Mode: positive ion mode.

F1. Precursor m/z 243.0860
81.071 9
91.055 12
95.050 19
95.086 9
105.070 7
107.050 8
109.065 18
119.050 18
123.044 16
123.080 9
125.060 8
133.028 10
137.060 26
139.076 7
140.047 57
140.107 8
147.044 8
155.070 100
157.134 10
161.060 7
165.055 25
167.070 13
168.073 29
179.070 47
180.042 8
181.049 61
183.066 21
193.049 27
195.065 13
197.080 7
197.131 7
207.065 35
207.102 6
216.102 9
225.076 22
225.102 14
Likely formula C11H14O6 ([M+H]+, ion C11H15O6+). Likely class: Organooxygen compounds. Eluted at 2.8 min.
Ranked candidates for C11H14O6 [M+H]+: 2,3-dihydroxy-1-(4-hydroxy-3,5-dimethoxyphenyl)propan-1-one, COc1cc(C(=O)C(O)CO)cc(OC)c1O (0.48); methyl 2-hydroxy-2-(4-hydroxy-3,5-dimethoxyphenyl)acetate, COC(=O)C(O)c1cc(OC)c(O)c(OC)c1 (0.04); not listed (0.48)
Peaks: 81.071 C6H9+ loss of C5H6O6; 91.055 C7H7+ loss of C4H8O6; 95.050 C6H7O+ loss of C5H8O5; 95.086 C7H11+ loss of C4H4O6; 105.070 C8H9+ loss of C3H6O6; 107.050 C7H7O+ loss of C4H8O5; 109.065 C7H9O+ loss of C4H6O5; 119.050 C8H7O+ loss of C3H8O5; 123.044 C7H7O2+ loss of C4H8O4; 123.080 C8H11O+ loss of C3H4O5; 125.060 C7H9O2+ loss of C4H6O4; 133.028 C8H5O2+ loss of C3H10O4; 137.060 C8H9O2+ loss of C3H6O4; 139.076 C8H11O2+ loss of C3H4O4; 140.047 C7H8O3+•; 147.044 C9H7O2+ loss of C2H8O4; 155.070 C8H11O3+ loss of C3H4O3; 161.060 C10H9O2+ loss of CH6O4; 165.055 C9H9O3+ loss of C2H6O3; 167.070 C9H11O3+ loss of C2H4O3; 179.070 C10H11O3+ loss of CH2O2 + H2O; 181.049 C9H9O4+ loss of C2H6O2; 183.066 C9H11O4+ loss of C2H4O2; 193.049 C10H9O4+ loss of CH6O2; 195.065 C10H11O4+ loss of CH4O2; 207.065 C11H11O4+ loss of 2 H2O; 225.076 C11H13O5+ loss of H2O

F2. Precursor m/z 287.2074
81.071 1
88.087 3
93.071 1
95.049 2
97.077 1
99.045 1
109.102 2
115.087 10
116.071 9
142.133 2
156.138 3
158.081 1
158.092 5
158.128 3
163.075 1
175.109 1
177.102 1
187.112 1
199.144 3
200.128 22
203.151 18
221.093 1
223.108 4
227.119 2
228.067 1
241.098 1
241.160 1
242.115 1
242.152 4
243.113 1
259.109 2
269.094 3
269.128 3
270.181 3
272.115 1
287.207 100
Likely formula C13H26N4O3 ([M+H]+, ion C13H27N4O3+). Likely class: Carboxylic acids and derivatives. Eluted at 2.9 min.
Peaks: 81.071 C6H9+; 88.087 C3H10N3+ loss of C10H17NO3; 93.071 C7H9+ loss of C6H18N4O3; 95.049 C6H7O+ loss of C7H20N4O2; 97.077 C5H9N2+ loss of C8H18N2O3; 99.045 C5H7O2+ loss of C8H20N4O; 109.102 C8H13+ loss of C5H14N4O3; 115.087 C5H11N2O+ loss of C8H16N2O2; 116.071 C5H10NO2+ loss of C8H17N3O; 142.133 C7H16N3+ loss of C6H11NO3; 156.138 C9H18NO+ loss of C4H9N3O2; 158.081 C7H12NO3+ loss of C6H15N3; 158.092 C6H12N3O2+ loss of C7H15NO; 158.128 C7H16N3O+ loss of C6H11NO2; 175.109 C7H15N2O3+ loss of C6H12N2; 177.102 C10H13N2O+ loss of C3H14N2O2; 199.144 C10H19N2O2+ loss of C3H8N2O; 200.128 C10H18NO3+ loss of C3H9N3; 203.151 C8H19N4O2+ loss of C5H8O; 287.207 precursor

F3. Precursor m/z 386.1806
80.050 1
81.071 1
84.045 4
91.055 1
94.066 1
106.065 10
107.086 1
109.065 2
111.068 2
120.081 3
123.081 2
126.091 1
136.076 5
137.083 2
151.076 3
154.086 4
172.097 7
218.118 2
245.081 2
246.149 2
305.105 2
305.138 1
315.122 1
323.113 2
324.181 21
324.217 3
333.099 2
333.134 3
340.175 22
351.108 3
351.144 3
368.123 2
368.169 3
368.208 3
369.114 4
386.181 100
Likely formula C18H27NO8 ([M+H]+, ion C18H28NO8+). Eluted at 2.9 min.
Peaks: 80.050 C5H6N+; 81.071 C6H9+; 84.045 C4H6NO+; 91.055 C7H7+; 94.066 C6H8N+; 106.065 C7H8N+; 107.086 C8H11+; 109.065 C7H9O+; 120.081 C8H10N+; 123.081 C8H11O+; 126.091 C7H12NO+; 136.076 C8H10NO+; 151.076 C9H11O2+; 154.086 C8H12NO2+; 172.097 C8H14NO3+; 218.118 C13H16NO2+ loss of C5H12O6; 246.149 C15H20NO2+ loss of C3H8O6; 305.138 C17H21O5+ loss of CH7NO3; 323.113 C16H19O7+ loss of C2H9NO; 324.181 C17H26NO5+ loss of CH2O3; 333.134 C18H21O6+ loss of 2 H2O + NH3; 340.175 C17H26NO6+ loss of CH2O2; 351.144 C18H23O7+ loss of H2O + NH3; 386.181 precursor

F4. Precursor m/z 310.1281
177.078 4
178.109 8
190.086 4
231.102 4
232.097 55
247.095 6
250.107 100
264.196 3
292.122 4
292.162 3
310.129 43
Likely formula C15H19NO6 ([M+H]+, ion C15H20NO6+). Eluted at 2.9 min.
Peaks: 231.102 C14H15O3+ loss of CH5NO3; 232.097 C13H14NO3+ loss of C2H6O3; 250.107 C13H16NO4+ loss of C2H4O2; 310.129 precursor

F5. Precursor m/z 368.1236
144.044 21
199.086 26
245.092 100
Level 4: C19H17N3O5 | [M+H]+. Eluted at 2.9 min.
Peaks: 144.044 C9H6NO+; 199.086 C12H11N2O+ loss of C7H7NO4; 245.092 C13H13N2O3+ loss of C6H5NO2

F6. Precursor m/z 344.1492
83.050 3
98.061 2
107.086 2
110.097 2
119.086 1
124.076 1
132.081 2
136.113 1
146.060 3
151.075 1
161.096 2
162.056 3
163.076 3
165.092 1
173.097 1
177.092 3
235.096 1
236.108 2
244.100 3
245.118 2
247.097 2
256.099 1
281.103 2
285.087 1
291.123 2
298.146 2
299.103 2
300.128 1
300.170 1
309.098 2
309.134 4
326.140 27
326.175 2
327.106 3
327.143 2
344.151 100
Best ion formula, uncertain: C19H22NO5+. Eluted at 3.0 min.
Peaks: 83.050 C5H7O+; 98.061 C5H8NO+; 107.086 C8H11+; 110.097 C7H12N+; 119.086 C9H11+; 124.076 C7H10NO+; 132.081 C9H10N+; 136.113 C9H14N+; 146.060 C9H8NO+ loss of C10H14O4; 151.075 C9H11O2+ loss of C10H11NO3; 161.096 C11H13O+ loss of C8H9NO4; 162.056 C9H8NO2+ loss of C10H14O3; 163.076 C10H11O2+ loss of C9H11NO3; 165.092 C10H13O2+ loss of C9H9NO3; 173.097 C12H13O+ loss of C7H9NO4; 177.092 C11H13O2+ loss of C8H9NO3; 235.096 C13H15O4+ loss of C6H7NO; 236.108 C16H14NO+ loss of C3H8O4; 245.118 C15H17O3+ loss of C4H5NO2; 247.097 C14H15O4+ loss of C5H7NO; 291.123 C16H19O5+ loss of C3H3N; 326.140 C19H20NO4+ loss of H2O; 344.151 precursor

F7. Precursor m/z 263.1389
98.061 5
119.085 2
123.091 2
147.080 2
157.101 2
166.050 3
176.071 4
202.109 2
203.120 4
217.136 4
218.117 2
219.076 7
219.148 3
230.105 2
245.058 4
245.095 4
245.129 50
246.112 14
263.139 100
Ion formula C14H19N2O3+; adduct and structure open. Eluted at 3.1 min.
Peaks: 98.061 C5H8NO+ loss of C9H11NO2; 123.091 C7H11N2+ loss of C7H8O3; 166.050 C8H8NO3+ loss of C6H11N; 176.071 C10H10NO2+ loss of C4H9NO; 218.117 C13H16NO2+ loss of CH3NO; 219.076 C11H11N2O3+ loss of C3H8; 245.129 C14H17N2O2+ loss of H2O; 263.139 precursor

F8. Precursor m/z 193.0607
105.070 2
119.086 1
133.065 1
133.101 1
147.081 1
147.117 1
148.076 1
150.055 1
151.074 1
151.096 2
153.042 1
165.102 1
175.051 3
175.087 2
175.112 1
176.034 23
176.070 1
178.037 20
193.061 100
Likely formula C9H8N2O3 ([M+H]+, ion C9H9N2O3+). Eluted at 3.1 min.
Ranked candidates for C9H8N2O3 [M+H]+: 8-methoxy-1H-quinazoline-2,4-dione, COc1cccc2c(=O)[nH]c(=O)[nH]c12 (0.14); 5-methoxy-1H-quinazoline-2,4-dione, COc1cccc2[nH]c(=O)[nH]c(=O)c12 (0.08); not listed (0.78)
Peaks: 105.070 C8H9+ loss of CN2O3; 175.051 C9H7N2O2+ loss of H2O; 176.034 C9H6NO3+ loss of NH3; 178.037 C8H6N2O3+•; 193.061 precursor

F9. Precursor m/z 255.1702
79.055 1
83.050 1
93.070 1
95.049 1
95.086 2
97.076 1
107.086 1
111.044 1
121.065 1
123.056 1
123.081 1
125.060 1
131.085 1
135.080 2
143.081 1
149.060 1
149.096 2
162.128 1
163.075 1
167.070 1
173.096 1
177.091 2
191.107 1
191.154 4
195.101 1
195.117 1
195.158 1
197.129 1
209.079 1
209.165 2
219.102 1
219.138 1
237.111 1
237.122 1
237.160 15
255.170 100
Likely formula C13H22N2O3 ([M+H]+, ion C13H23N2O3+). Eluted at 3.1 min.
Peaks: 79.055 C6H7+ loss of C7H16N2O3; 83.050 C5H7O+ loss of C8H16N2O2; 93.070 C7H9+ loss of C6H14N2O3; 95.049 C6H7O+ loss of C7H16N2O2; 95.086 C7H11+ loss of C6H12N2O3; 97.076 C5H9N2+ loss of C8H14O3; 107.086 C8H11+ loss of C5H12N2O3; 111.044 C6H7O2+ loss of C7H16N2O; 121.065 C8H9O+ loss of C5H14N2O2; 123.056 C6H7N2O+ loss of C7H16O2; 123.081 C8H11O+ loss of C5H12N2O2; 125.060 C7H9O2+ loss of C6H14N2O; 131.085 C10H11+ loss of C3H12N2O3; 143.081 C6H11N2O2+ loss of C7H12O; 149.096 C10H13O+ loss of C3H10N2O2; 162.128 C11H16N+ loss of C2H7NO3; 163.075 C10H11O2+ loss of C3H12N2O; 167.070 C9H11O3+ loss of C4H12N2; 173.096 C12H13O+ loss of CH10N2O2; 177.091 C11H13O2+ loss of C2H10N2O; 191.107 C12H15O2+ loss of CH8N2O; 191.154 C12H19N2+ loss of CH2O2 + H2O; 195.101 C11H15O3+ loss of C2H8N2; 197.129 C10H17N2O2+ loss of C3H6O; 209.165 C12H21N2O+ loss of CH2O2; 237.160 C13H21N2O2+ loss of H2O; 255.170 precursor

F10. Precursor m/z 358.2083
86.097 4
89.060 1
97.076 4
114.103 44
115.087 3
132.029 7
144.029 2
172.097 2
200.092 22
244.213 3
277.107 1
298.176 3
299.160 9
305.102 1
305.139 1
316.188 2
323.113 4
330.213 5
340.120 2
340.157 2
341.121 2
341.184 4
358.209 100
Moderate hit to 3-[[(2S)-1-(4-carbamimidamidobutylamino)-4-methyl-1-oxopentan-2-yl]carbamoyl]oxirane-2-carboxylic acid, CC(C)CC(NC(=O)C1OC1C(=O)O)C(=O)NCCCCN=C(N)N; C15H27N5O5 as [M+H]+. The formula is firmer than the structure. Class: Epoxides. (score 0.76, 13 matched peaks). Eluted at 3.1 min.
Peaks: 86.097 C5H12N+; 97.076 C5H9N2+; 114.103 C5H12N3+; 115.087 C5H11N2O+; 200.092 C9H14NO4+ loss of C6H14N4O; 244.213 C11H26N5O+ loss of C4H2O4; 298.176 C14H24N3O4+ loss of CH4N2O; 299.160 C14H23N2O5+ loss of CH5N3; 316.188 C14H26N3O5+ loss of CH2N2; 358.209 precursor

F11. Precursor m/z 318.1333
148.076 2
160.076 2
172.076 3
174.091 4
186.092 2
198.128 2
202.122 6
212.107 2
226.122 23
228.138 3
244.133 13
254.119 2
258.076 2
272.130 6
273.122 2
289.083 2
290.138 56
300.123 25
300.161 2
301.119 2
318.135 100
Likely formula C17H19NO5 ([M+H]+, ion C17H20NO5+). Eluted at 3.1 min.
Peaks: 160.076 C10H10NO+ loss of C7H10O4; 172.076 C11H10NO+ loss of C6H10O4; 186.092 C12H12NO+ loss of C5H8O4; 198.128 C14H16N+ loss of C3H4O5; 202.122 C13H16NO+ loss of C4H4O4; 212.107 C14H14NO+ loss of C3H6O4; 226.122 C15H16NO+ loss of C2H4O4; 244.133 C15H18NO2+ loss of C2H2O3; 254.119 C16H16NO2+ loss of CH2O2 + H2O; 290.138 C16H20NO4+ loss of CO; 300.123 C17H18NO4+ loss of H2O; 318.135 precursor

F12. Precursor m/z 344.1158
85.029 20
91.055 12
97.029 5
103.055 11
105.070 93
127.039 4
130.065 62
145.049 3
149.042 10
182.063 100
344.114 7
Ion formula C15H22NO6S+; adduct and structure open. Likely class: Organooxygen compounds. Eluted at 3.1 min.
Peaks: 85.029 C4H5O2+; 91.055 C7H7+; 97.029 C5H5O2+; 103.055 C8H7+; 105.070 C8H9+; 127.039 C6H7O3+; 130.065 C9H8N+; 149.042 C9H9S+ loss of C6H13NO6; 182.063 C9H12NOS+ loss of C6H10O5; 344.114 precursor

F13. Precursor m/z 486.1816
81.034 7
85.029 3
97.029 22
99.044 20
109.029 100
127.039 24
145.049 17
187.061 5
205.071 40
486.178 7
Likely formula C18H28O14 ([M+NH4]+, ion C18H32NO14+). Eluted at 3.1 min.
Ranked candidates for C18H28O14 [M+NH4]+: CC(=O)OCC1OC(OC2(COC(C)=O)OC(CO)C(O)C2O)C(O)C(OC(C)=O)C1O (0.06); CC(=O)OCC1OC(CO)(OC2OC(CO)C(O)C(OC(C)=O)C2O)C(O)C1OC(C)=O (0.05); CC(=O)OCC1OC(OC2(CO)OC(COC(C)=O)C(OC(C)=O)C2O)C(O)C(O)C1O (0.04); not listed (0.85)
Peaks: 81.034 C5H5O+; 97.029 C5H5O2+; 99.044 C5H7O2+; 109.029 C6H5O2+; 127.039 C6H7O3+; 145.049 C6H9O4+; 187.061 C8H11O5+; 205.071 C8H13O6+; 486.178 precursor

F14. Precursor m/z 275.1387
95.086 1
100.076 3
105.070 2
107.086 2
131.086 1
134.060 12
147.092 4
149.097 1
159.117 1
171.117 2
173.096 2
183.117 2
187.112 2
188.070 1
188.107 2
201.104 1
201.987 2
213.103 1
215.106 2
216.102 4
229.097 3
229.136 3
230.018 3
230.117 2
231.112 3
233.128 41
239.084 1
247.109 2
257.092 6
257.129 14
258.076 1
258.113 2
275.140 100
Ion formula C15H19N2O3+; adduct and structure open. Eluted at 3.2 min.
Peaks: 100.076 C5H10NO+ loss of C10H9NO2; 105.070 C8H9+ loss of C7H10N2O3; 134.060 C8H8NO+ loss of C7H11NO2; 147.092 C9H11N2+ loss of C6H8O3; 173.096 C12H13O+ loss of C3H6N2O2; 183.117 C14H15+ loss of CH4N2O3; 216.102 C13H14NO2+ loss of C2H5NO; 229.097 C13H13N2O2+ loss of C2H6O; 230.117 C14H16NO2+ loss of CH3NO; 233.128 C13H17N2O2+ loss of C2H2O; 247.109 C13H15N2O3+ loss of C2H4; 257.129 C15H17N2O2+ loss of H2O; 258.113 C15H16NO3+ loss of NH3; 275.140 precursor

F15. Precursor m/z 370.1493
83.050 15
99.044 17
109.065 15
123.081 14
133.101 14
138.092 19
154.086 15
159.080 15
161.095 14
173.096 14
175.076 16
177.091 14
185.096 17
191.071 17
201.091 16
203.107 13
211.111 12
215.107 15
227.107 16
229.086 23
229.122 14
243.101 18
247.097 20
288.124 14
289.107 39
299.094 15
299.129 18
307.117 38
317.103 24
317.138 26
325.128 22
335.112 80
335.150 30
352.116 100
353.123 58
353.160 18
Likely formula C17H20O8 ([M+NH4]+, ion C17H24NO8+). Eluted at 3.2 min.
Peaks: 83.050 C5H7O+; 99.044 C5H7O2+; 109.065 C7H9O+; 123.081 C8H11O+; 133.101 C10H13+; 154.086 C8H12NO2+; 159.080 C11H11O+; 173.096 C12H13O+ loss of C5H11NO7; 175.076 C11H11O2+ loss of C6H13NO6; 177.091 C11H13O2+ loss of C6H11NO6; 185.096 C13H13O+ loss of C4H11NO7; 191.071 C11H11O3+ loss of C6H13NO5; 201.091 C13H13O2+ loss of C4H11NO6; 203.107 C13H15O2+ loss of C4H9NO6; 215.107 C14H15O2+ loss of C3H9NO6; 227.107 C15H15O2+ loss of C2H9NO6; 229.086 C14H13O3+ loss of C3H11NO5; 243.101 C15H15O3+ loss of C2H9NO5; 247.097 C14H15O4+ loss of C3H9NO4; 288.124 C16H18NO4+ loss of CH6O4; 289.107 C16H17O5+ loss of CH7NO3; 317.103 C17H17O6+ loss of 2 H2O + NH3; 325.128 C16H21O7+ loss of CH3NO; 335.112 C17H19O7+ loss of H2O + NH3; 352.116 C17H20O8+•; 353.123 C17H21O8+ loss of NH3

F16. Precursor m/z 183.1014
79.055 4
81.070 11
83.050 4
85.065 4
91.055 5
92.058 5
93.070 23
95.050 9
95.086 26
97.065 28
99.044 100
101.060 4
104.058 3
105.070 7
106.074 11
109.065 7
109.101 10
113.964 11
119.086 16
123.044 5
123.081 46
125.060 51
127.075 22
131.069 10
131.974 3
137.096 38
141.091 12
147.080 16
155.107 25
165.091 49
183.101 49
Ion formula C10H15O3+; adduct and structure open. Eluted at 3.2 min.
Peaks: 81.070 C6H9+ loss of C4H6O3; 91.055 C7H7+ loss of C3H8O3; 93.070 C7H9+ loss of C3H6O3; 95.050 C6H7O+ loss of C4H8O2; 95.086 C7H11+ loss of C3H4O3; 97.065 C6H9O+ loss of C4H6O2; 99.044 C5H7O2+ loss of C5H8O; 105.070 C8H9+ loss of C2H6O3; 109.065 C7H9O+ loss of C3H6O2; 109.101 C8H13+ loss of C2H2O3; 119.086 C9H11+ loss of CH2O2 + H2O; 123.044 C7H7O2+ loss of C3H8O; 123.081 C8H11O+ loss of C2H4O2; 125.060 C7H9O2+ loss of C3H6O; 127.075 C7H11O2+ loss of C3H4O; 137.096 C9H13O+ loss of CH2O2; 141.091 C8H13O2+ loss of C2H2O; 147.080 C10H11O+ loss of 2 H2O; 155.107 C9H15O2+ loss of CO; 165.091 C10H13O2+ loss of H2O; 183.101 precursor

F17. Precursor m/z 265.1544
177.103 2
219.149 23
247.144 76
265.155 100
Likely formula C14H20N2O3 ([M+H]+, ion C14H21N2O3+). Eluted at 3.2 min.
Peaks: 219.149 C13H19N2O+ loss of CH2O2; 247.144 C14H19N2O2+ loss of H2O; 265.155 precursor

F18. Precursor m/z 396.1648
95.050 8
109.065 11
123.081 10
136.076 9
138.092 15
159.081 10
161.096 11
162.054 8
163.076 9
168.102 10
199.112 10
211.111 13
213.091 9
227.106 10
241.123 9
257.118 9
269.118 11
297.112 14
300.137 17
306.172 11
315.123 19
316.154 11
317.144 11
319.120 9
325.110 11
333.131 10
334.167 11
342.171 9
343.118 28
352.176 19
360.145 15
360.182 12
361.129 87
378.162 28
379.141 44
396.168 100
Ion formula C19H26NO8+; adduct and structure open. Eluted at 3.2 min.
Peaks: 95.050 C6H7O+; 109.065 C7H9O+; 123.081 C8H11O+; 159.081 C11H11O+; 161.096 C11H13O+; 162.054 C9H8NO2+; 163.076 C10H11O2+; 168.102 C9H14NO2+; 199.112 C14H15O+ loss of C5H11NO7; 213.091 C14H13O2+ loss of C5H13NO6; 241.123 C16H17O2+ loss of C3H9NO6; 257.118 C16H17O3+ loss of C3H9NO5; 269.118 C17H17O3+ loss of C2H9NO5; 297.112 C18H17O4+ loss of CH9NO4; 300.137 C18H20O4+•; 315.123 C18H19O5+ loss of CH7NO3; 316.154 C18H22NO4+ loss of CH4O4; 343.118 C19H19O6+ loss of 2 H2O + NH3; 352.176 C18H26NO6+ loss of CO2; 360.145 C19H22NO6+ loss of 2 H2O; 361.129 C19H21O7+ loss of H2O + NH3; 379.141 C19H23O8+ loss of NH3; 396.168 precursor

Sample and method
Source given for the study: environmental samples
Acquired on: Q Exactive
Preparation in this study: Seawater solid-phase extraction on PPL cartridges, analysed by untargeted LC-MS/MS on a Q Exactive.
Extract: PPL solid-phase extraction
Material: coastal sea water DOM
Study: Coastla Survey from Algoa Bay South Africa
